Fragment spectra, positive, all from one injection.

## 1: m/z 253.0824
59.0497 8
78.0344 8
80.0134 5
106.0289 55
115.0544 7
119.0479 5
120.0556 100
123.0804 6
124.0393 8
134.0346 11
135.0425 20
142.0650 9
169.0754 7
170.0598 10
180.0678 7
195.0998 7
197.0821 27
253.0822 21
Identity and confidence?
Fragment formulas: 197.0821 C11H9N4+, 120.0556 C6H6N3+, 106.0289 C6H4NO+. C12H9N6O+; most likely C12H8N6O as [M+H]+. No structure assigned. Estimated probability 0.94. Retention 7.7 min.
Chance of each structure for C12H8N6O [M+H]+: 1-(benzotriazol-1-yloxy)benzotriazole, c1ccc2c(c1)nnn2On1nnc2ccccc21 (24%); 5-(2H-benzotriazol-5-yloxy)-2H-benzotriazole, c1cc2n[nH]nc2cc1Oc1ccc2n[nH]nc2c1 (5%); something else (71%)

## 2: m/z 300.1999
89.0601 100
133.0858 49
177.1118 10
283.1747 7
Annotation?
The precursor loses H3N (ammonia) to 283.1747. Formula C12H26O7, ion [M+NH4]+. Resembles Hexaethylene glycol (OCCOCCOCCOCCOCCOCCO) but not peak for peak; possibly an isomer. Compound class: Organic oxygen compounds / Organooxygen compounds. Retention 5.9 min.

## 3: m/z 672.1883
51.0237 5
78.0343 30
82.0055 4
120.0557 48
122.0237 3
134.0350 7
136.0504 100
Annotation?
C38H23FN9O3+ fits the precursor and fragments; [M+H]+ of C38H22FN9O3. Structure not assigned. Retention 6.3 min.

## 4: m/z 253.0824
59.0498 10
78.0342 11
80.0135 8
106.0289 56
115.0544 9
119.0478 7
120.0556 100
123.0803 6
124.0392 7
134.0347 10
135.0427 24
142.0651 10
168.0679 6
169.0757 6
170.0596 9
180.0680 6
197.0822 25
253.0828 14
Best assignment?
Main product ions: 197.0822 C11H9N4+, 120.0556 C6H6N3+, 106.0289 C6H4NO+. C12H9N6O+; most likely C12H8N6O as [M+H]+. No structure assigned. Class: Benzotriazoles. Estimated probability 0.94. Retention 7.8 min.
Chance of each structure for C12H8N6O [M+H]+: 1-(benzotriazol-1-yloxy)benzotriazole, c1ccc2c(c1)nnn2On1nnc2ccccc21 (24%); 5-(2H-benzotriazol-5-yloxy)-2H-benzotriazole, c1cc2n[nH]nc2cc1Oc1ccc2n[nH]nc2c1 (5%); something else (71%)

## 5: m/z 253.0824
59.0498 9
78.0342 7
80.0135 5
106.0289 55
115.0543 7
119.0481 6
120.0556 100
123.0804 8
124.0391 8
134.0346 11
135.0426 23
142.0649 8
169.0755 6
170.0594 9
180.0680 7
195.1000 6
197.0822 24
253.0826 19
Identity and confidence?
Main product ions: 197.0822 C11H9N4+, 134.0346 C6H4N3O+, 120.0556 C6H6N3+, 106.0289 C6H4NO+. C12H9N6O+; most likely C12H8N6O as [M+H]+. No structure assigned. Class: Benzotriazoles. Estimated probability 0.94. Retention 7.7 min.
Chance of each structure for C12H8N6O [M+H]+: 1-(benzotriazol-1-yloxy)benzotriazole, c1ccc2c(c1)nnn2On1nnc2ccccc21 (24%); 5-(2H-benzotriazol-5-yloxy)-2H-benzotriazole, c1cc2n[nH]nc2cc1Oc1ccc2n[nH]nc2c1 (5%); something else (71%)

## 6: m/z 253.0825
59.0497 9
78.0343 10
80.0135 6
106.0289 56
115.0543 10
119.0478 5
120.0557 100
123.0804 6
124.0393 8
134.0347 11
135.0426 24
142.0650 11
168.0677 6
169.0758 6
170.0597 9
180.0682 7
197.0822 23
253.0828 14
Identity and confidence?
Assigned ions: 197.0822 C11H9N4+, 134.0347 C6H4N3O+, 120.0557 C6H6N3+, 106.0289 C6H4NO+, 80.0135 C4H2NO+, 78.0343 C5H4N+. C12H9N6O+; most likely C12H8N6O as [M+H]+. No structure assigned. Class: Benzotriazoles. Estimated probability 0.94. Retention 7.8 min.
Chance of each structure for C12H8N6O [M+H]+: 1-(benzotriazol-1-yloxy)benzotriazole, c1ccc2c(c1)nnn2On1nnc2ccccc21 (24%); 5-(2H-benzotriazol-5-yloxy)-2H-benzotriazole, c1cc2n[nH]nc2cc1Oc1ccc2n[nH]nc2c1 (5%); something else (71%)

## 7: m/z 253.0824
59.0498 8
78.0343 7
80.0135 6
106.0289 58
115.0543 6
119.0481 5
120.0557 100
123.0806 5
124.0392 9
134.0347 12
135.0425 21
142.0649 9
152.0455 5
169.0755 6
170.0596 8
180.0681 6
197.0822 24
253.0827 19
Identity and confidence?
Fragments: 120.0557 C6H6N3+, 106.0289 C6H4NO+. C12H9N6O+; most likely C12H8N6O as [M+H]+. No structure assigned. Estimated probability 0.94. Retention 7.7 min.
Chance of each structure for C12H8N6O [M+H]+: 1-(benzotriazol-1-yloxy)benzotriazole, c1ccc2c(c1)nnn2On1nnc2ccccc21 (24%); 5-(2H-benzotriazol-5-yloxy)-2H-benzotriazole, c1cc2n[nH]nc2cc1Oc1ccc2n[nH]nc2c1 (5%); something else (71%)

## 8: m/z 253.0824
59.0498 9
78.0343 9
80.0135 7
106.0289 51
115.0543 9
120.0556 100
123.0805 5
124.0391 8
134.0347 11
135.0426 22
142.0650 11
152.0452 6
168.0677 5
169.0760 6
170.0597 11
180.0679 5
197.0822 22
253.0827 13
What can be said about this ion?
Fragment formulas: 197.0822 C11H9N4+, 134.0347 C6H4N3O+, 120.0556 C6H6N3+, 106.0289 C6H4NO+. C12H9N6O+; most likely C12H8N6O as [M+H]+. No structure assigned. Estimated probability 0.94. Retention 7.8 min.
Chance of each structure for C12H8N6O [M+H]+: 1-(benzotriazol-1-yloxy)benzotriazole, c1ccc2c(c1)nnn2On1nnc2ccccc21 (24%); 5-(2H-benzotriazol-5-yloxy)-2H-benzotriazole, c1cc2n[nH]nc2cc1Oc1ccc2n[nH]nc2c1 (5%); something else (71%)

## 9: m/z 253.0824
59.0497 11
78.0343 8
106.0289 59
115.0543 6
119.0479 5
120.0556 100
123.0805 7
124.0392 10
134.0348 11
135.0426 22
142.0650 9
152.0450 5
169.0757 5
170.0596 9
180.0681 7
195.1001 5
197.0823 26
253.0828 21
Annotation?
Assigned ions: 197.0823 C11H9N4+, 134.0348 C6H4N3O+, 120.0556 C6H6N3+, 106.0289 C6H4NO+, 78.0343 C5H4N+. C12H9N6O+; most likely C12H8N6O as [M+H]+. No structure assigned. Class: Benzotriazoles. Estimated probability 0.94. Retention 7.7 min.
Chance of each structure for C12H8N6O [M+H]+: 1-(benzotriazol-1-yloxy)benzotriazole, c1ccc2c(c1)nnn2On1nnc2ccccc21 (24%); 5-(2H-benzotriazol-5-yloxy)-2H-benzotriazole, c1cc2n[nH]nc2cc1Oc1ccc2n[nH]nc2c1 (5%); something else (71%)

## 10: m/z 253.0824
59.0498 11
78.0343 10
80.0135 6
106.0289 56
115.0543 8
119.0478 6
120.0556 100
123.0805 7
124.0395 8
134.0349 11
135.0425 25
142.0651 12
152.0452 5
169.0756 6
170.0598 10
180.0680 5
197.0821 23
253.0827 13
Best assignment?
Assigned ions: 197.0821 C11H9N4+, 134.0349 C6H4N3O+, 120.0556 C6H6N3+, 106.0289 C6H4NO+. C12H9N6O+; most likely C12H8N6O as [M+H]+. No structure assigned. Class: Benzotriazoles. Estimated probability 0.94. Retention 7.8 min.
Chance of each structure for C12H8N6O [M+H]+: 1-(benzotriazol-1-yloxy)benzotriazole, c1ccc2c(c1)nnn2On1nnc2ccccc21 (24%); 5-(2H-benzotriazol-5-yloxy)-2H-benzotriazole, c1cc2n[nH]nc2cc1Oc1ccc2n[nH]nc2c1 (5%); something else (71%)

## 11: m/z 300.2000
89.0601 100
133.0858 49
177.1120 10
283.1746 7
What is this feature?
Losses: H3N (ammonia) to 283.1746. Tentative: Hexaethylene glycol (C12H26O7, [M+NH4]+), OCCOCCOCCOCCOCCOCCO, or a close isomer. Retention 5.8 min.

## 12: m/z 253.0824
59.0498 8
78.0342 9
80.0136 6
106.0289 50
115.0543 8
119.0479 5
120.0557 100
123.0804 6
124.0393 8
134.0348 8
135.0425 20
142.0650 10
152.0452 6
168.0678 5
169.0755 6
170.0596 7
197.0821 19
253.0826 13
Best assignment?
C12H9N6O+; most likely C12H8N6O as [M+H]+. No structure assigned. Class: Benzotriazoles. Estimated probability 0.94. Retention 7.8 min.
Chance of each structure for C12H8N6O [M+H]+: 1-(benzotriazol-1-yloxy)benzotriazole, c1ccc2c(c1)nnn2On1nnc2ccccc21 (24%); 5-(2H-benzotriazol-5-yloxy)-2H-benzotriazole, c1cc2n[nH]nc2cc1Oc1ccc2n[nH]nc2c1 (5%); something else (71%)

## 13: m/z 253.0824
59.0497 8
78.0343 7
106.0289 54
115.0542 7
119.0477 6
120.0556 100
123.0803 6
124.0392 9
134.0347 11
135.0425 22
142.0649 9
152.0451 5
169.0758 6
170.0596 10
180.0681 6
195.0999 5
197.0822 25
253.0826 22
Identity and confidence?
Peaks explained: 197.0822 C11H9N4+, 134.0347 C6H4N3O+, 120.0556 C6H6N3+, 106.0289 C6H4NO+, 78.0343 C5H4N+. C12H9N6O+; most likely C12H8N6O as [M+H]+. No structure assigned. Class: Benzotriazoles. Estimated probability 0.94. Retention 7.7 min.
Chance of each structure for C12H8N6O [M+H]+: 1-(benzotriazol-1-yloxy)benzotriazole, c1ccc2c(c1)nnn2On1nnc2ccccc21 (24%); 5-(2H-benzotriazol-5-yloxy)-2H-benzotriazole, c1cc2n[nH]nc2cc1Oc1ccc2n[nH]nc2c1 (5%); something else (71%)

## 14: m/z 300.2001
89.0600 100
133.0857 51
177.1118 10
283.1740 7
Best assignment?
Main product ions: 133.0857 C6H13O3+, 89.0600 C4H9O2+. [M+NH4]+ of C12H26O7. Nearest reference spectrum Hexaethylene glycol, OCCOCCOCCOCCOCCOCCO; the fit is partial, so an isomer is as likely. Retention 5.8 min.

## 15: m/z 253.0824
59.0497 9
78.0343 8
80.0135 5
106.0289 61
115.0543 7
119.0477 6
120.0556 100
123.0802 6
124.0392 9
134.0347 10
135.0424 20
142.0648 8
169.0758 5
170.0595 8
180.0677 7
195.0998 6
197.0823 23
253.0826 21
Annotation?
C12H9N6O+; most likely C12H8N6O as [M+H]+. No structure assigned. Estimated probability 0.94. Retention 7.7 min.
Chance of each structure for C12H8N6O [M+H]+: 1-(benzotriazol-1-yloxy)benzotriazole, c1ccc2c(c1)nnn2On1nnc2ccccc21 (24%); 5-(2H-benzotriazol-5-yloxy)-2H-benzotriazole, c1cc2n[nH]nc2cc1Oc1ccc2n[nH]nc2c1 (5%); something else (71%)

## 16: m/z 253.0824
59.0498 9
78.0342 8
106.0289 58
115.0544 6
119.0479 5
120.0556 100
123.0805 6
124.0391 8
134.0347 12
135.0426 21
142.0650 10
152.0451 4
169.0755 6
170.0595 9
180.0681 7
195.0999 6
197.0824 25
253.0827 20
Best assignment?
Fragments: 197.0824 C11H9N4+, 120.0556 C6H6N3+, 106.0289 C6H4NO+. C12H9N6O+; most likely C12H8N6O as [M+H]+. No structure assigned. Class: Benzotriazoles. Estimated probability 0.93. Retention 7.7 min.
Chance of each structure for C12H8N6O [M+H]+: 1-(benzotriazol-1-yloxy)benzotriazole, c1ccc2c(c1)nnn2On1nnc2ccccc21 (24%); 5-(2H-benzotriazol-5-yloxy)-2H-benzotriazole, c1cc2n[nH]nc2cc1Oc1ccc2n[nH]nc2c1 (5%); something else (71%)

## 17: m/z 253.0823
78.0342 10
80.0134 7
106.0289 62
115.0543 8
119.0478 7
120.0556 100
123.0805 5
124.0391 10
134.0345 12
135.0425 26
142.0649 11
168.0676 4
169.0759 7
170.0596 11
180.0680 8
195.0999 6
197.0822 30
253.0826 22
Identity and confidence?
Peaks explained: 120.0556 C6H6N3+, 106.0289 C6H4NO+. C12H9N6O+; most likely C12H8N6O as [M+H]+. No structure assigned. Class: Benzotriazoles. Estimated probability 0.95. Retention 7.5 min.
Chance of each structure for C12H8N6O [M+H]+: 1-(benzotriazol-1-yloxy)benzotriazole, c1ccc2c(c1)nnn2On1nnc2ccccc21 (24%); 5-(2H-benzotriazol-5-yloxy)-2H-benzotriazole, c1cc2n[nH]nc2cc1Oc1ccc2n[nH]nc2c1 (5%); something else (71%)

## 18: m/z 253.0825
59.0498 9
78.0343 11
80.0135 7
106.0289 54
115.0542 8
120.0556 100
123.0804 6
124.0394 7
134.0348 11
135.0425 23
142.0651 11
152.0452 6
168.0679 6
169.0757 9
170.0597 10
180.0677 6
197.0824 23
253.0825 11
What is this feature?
Main product ions: 197.0824 C11H9N4+, 134.0348 C6H4N3O+, 120.0556 C6H6N3+, 106.0289 C6H4NO+. C12H9N6O+; most likely C12H8N6O as [M+H]+. No structure assigned. Class: Benzotriazoles. Estimated probability 0.94. Retention 7.8 min.
Chance of each structure for C12H8N6O [M+H]+: 1-(benzotriazol-1-yloxy)benzotriazole, c1ccc2c(c1)nnn2On1nnc2ccccc21 (24%); 5-(2H-benzotriazol-5-yloxy)-2H-benzotriazole, c1cc2n[nH]nc2cc1Oc1ccc2n[nH]nc2c1 (5%); something else (71%)

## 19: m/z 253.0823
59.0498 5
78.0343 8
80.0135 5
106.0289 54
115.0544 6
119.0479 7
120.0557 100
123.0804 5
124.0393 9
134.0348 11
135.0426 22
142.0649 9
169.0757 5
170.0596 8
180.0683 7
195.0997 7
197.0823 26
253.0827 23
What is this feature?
Fragment formulas: 197.0823 C11H9N4+, 120.0557 C6H6N3+, 106.0289 C6H4NO+. C12H9N6O+; most likely C12H8N6O as [M+H]+. No structure assigned. Class: Benzotriazoles. Estimated probability 0.94. Retention 7.6 min.
Chance of each structure for C12H8N6O [M+H]+: 1-(benzotriazol-1-yloxy)benzotriazole, c1ccc2c(c1)nnn2On1nnc2ccccc21 (24%); 5-(2H-benzotriazol-5-yloxy)-2H-benzotriazole, c1cc2n[nH]nc2cc1Oc1ccc2n[nH]nc2c1 (5%); something else (71%)

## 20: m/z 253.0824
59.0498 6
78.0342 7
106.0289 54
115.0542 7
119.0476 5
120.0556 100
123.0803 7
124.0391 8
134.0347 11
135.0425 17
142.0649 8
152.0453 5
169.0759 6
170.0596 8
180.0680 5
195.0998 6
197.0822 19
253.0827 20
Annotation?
Peaks explained: 120.0556 C6H6N3+, 106.0289 C6H4NO+. C12H9N6O+; most likely C12H8N6O as [M+H]+. No structure assigned. Estimated probability 0.94. Retention 7.6 min.
Chance of each structure for C12H8N6O [M+H]+: 1-(benzotriazol-1-yloxy)benzotriazole, c1ccc2c(c1)nnn2On1nnc2ccccc21 (24%); 5-(2H-benzotriazol-5-yloxy)-2H-benzotriazole, c1cc2n[nH]nc2cc1Oc1ccc2n[nH]nc2c1 (5%); something else (71%)

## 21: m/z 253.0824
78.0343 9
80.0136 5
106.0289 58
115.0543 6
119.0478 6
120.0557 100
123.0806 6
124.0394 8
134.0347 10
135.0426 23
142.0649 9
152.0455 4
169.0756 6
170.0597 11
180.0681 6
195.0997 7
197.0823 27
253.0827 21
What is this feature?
Assigned ions: 120.0557 C6H6N3+, 106.0289 C6H4NO+. C12H9N6O+; most likely C12H8N6O as [M+H]+. No structure assigned. Class: Benzotriazoles. Estimated probability 0.95. Retention 7.6 min.
Chance of each structure for C12H8N6O [M+H]+: 1-(benzotriazol-1-yloxy)benzotriazole, c1ccc2c(c1)nnn2On1nnc2ccccc21 (24%); 5-(2H-benzotriazol-5-yloxy)-2H-benzotriazole, c1cc2n[nH]nc2cc1Oc1ccc2n[nH]nc2c1 (5%); something else (71%)

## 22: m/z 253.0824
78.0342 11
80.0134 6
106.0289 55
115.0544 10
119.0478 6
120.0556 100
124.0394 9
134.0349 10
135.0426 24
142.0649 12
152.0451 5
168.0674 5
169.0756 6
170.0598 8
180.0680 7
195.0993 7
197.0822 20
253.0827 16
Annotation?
Fragment formulas: 197.0822 C11H9N4+, 120.0556 C6H6N3+, 106.0289 C6H4NO+. C12H9N6O+; most likely C12H8N6O as [M+H]+. No structure assigned. Estimated probability 0.95. Retention 7.5 min.
Chance of each structure for C12H8N6O [M+H]+: 1-(benzotriazol-1-yloxy)benzotriazole, c1ccc2c(c1)nnn2On1nnc2ccccc21 (25%); 5-(2H-benzotriazol-5-yloxy)-2H-benzotriazole, c1cc2n[nH]nc2cc1Oc1ccc2n[nH]nc2c1 (5%); something else (70%)

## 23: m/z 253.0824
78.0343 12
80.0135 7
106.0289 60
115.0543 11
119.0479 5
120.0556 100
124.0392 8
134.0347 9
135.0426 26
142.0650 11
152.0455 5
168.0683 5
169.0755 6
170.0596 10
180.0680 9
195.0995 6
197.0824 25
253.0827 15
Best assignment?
Fragments: 197.0824 C11H9N4+, 120.0556 C6H6N3+, 106.0289 C6H4NO+. C12H9N6O+; most likely C12H8N6O as [M+H]+. No structure assigned. Estimated probability 0.95. Retention 7.5 min.
Chance of each structure for C12H8N6O [M+H]+: 1-(benzotriazol-1-yloxy)benzotriazole, c1ccc2c(c1)nnn2On1nnc2ccccc21 (25%); 5-(2H-benzotriazol-5-yloxy)-2H-benzotriazole, c1cc2n[nH]nc2cc1Oc1ccc2n[nH]nc2c1 (5%); something else (70%)

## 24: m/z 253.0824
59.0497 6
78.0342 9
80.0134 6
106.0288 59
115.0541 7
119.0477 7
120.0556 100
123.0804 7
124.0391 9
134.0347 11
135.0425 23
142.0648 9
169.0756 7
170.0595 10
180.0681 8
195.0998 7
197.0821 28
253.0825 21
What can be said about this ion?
Main product ions: 120.0556 C6H6N3+, 106.0288 C6H4NO+. C12H9N6O+; most likely C12H8N6O as [M+H]+. No structure assigned. Class: Benzotriazoles. Estimated probability 0.94. Retention 7.6 min.
Chance of each structure for C12H8N6O [M+H]+: 1-(benzotriazol-1-yloxy)benzotriazole, c1ccc2c(c1)nnn2On1nnc2ccccc21 (24%); 5-(2H-benzotriazol-5-yloxy)-2H-benzotriazole, c1cc2n[nH]nc2cc1Oc1ccc2n[nH]nc2c1 (5%); something else (71%)

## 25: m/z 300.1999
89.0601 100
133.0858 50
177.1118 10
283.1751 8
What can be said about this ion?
Losses: H3N (ammonia) to 283.1751. [M+NH4]+ of C12H26O7. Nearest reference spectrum Hexaethylene glycol, OCCOCCOCCOCCOCCOCCO; the fit is partial, so an isomer is as likely. Retention 5.8 min.

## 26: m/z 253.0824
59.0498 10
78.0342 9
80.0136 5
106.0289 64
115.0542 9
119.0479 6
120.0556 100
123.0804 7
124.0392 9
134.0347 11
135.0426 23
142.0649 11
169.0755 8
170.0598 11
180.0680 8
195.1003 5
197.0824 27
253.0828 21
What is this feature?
C12H9N6O+; most likely C12H8N6O as [M+H]+. No structure assigned. Class: Benzotriazoles. Estimated probability 0.94. Retention 7.7 min.
Chance of each structure for C12H8N6O [M+H]+: 1-(benzotriazol-1-yloxy)benzotriazole, c1ccc2c(c1)nnn2On1nnc2ccccc21 (24%); 5-(2H-benzotriazol-5-yloxy)-2H-benzotriazole, c1cc2n[nH]nc2cc1Oc1ccc2n[nH]nc2c1 (5%); something else (71%)

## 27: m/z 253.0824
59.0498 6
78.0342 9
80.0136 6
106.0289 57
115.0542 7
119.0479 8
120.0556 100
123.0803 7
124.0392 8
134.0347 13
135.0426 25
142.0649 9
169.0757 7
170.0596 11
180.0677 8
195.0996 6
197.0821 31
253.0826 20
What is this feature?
Fragments: 197.0821 C11H9N4+, 120.0556 C6H6N3+, 106.0289 C6H4NO+. C12H9N6O+; most likely C12H8N6O as [M+H]+. No structure assigned. Class: Benzotriazoles. Estimated probability 0.94. Retention 7.6 min.
Chance of each structure for C12H8N6O [M+H]+: 1-(benzotriazol-1-yloxy)benzotriazole, c1ccc2c(c1)nnn2On1nnc2ccccc21 (24%); 5-(2H-benzotriazol-5-yloxy)-2H-benzotriazole, c1cc2n[nH]nc2cc1Oc1ccc2n[nH]nc2c1 (5%); something else (71%)

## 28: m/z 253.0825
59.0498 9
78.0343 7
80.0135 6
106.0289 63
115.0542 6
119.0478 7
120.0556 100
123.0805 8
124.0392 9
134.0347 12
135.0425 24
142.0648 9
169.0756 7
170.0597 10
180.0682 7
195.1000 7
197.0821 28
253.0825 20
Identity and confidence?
Main product ions: 120.0556 C6H6N3+, 106.0289 C6H4NO+. C12H9N6O+; most likely C12H8N6O as [M+H]+. No structure assigned. Class: Benzotriazoles. Estimated probability 0.94. Retention 7.7 min.
Chance of each structure for C12H8N6O [M+H]+: 1-(benzotriazol-1-yloxy)benzotriazole, c1ccc2c(c1)nnn2On1nnc2ccccc21 (24%); 5-(2H-benzotriazol-5-yloxy)-2H-benzotriazole, c1cc2n[nH]nc2cc1Oc1ccc2n[nH]nc2c1 (5%); something else (71%)

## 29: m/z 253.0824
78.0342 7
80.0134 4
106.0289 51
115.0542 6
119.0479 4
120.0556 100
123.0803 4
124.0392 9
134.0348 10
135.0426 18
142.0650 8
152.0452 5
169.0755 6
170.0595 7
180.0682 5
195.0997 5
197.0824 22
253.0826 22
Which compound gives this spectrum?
C12H9N6O+; most likely C12H8N6O as [M+H]+. No structure assigned. Class: Benzotriazoles. Estimated probability 0.94. Retention 7.6 min.
Chance of each structure for C12H8N6O [M+H]+: 1-(benzotriazol-1-yloxy)benzotriazole, c1ccc2c(c1)nnn2On1nnc2ccccc21 (24%); 5-(2H-benzotriazol-5-yloxy)-2H-benzotriazole, c1cc2n[nH]nc2cc1Oc1ccc2n[nH]nc2c1 (5%); something else (71%)

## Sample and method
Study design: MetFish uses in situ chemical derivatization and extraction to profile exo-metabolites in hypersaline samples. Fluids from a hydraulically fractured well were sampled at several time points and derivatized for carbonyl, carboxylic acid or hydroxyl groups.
Sample metadata: method: carboxylic derivatization; run type: blank
Dataset: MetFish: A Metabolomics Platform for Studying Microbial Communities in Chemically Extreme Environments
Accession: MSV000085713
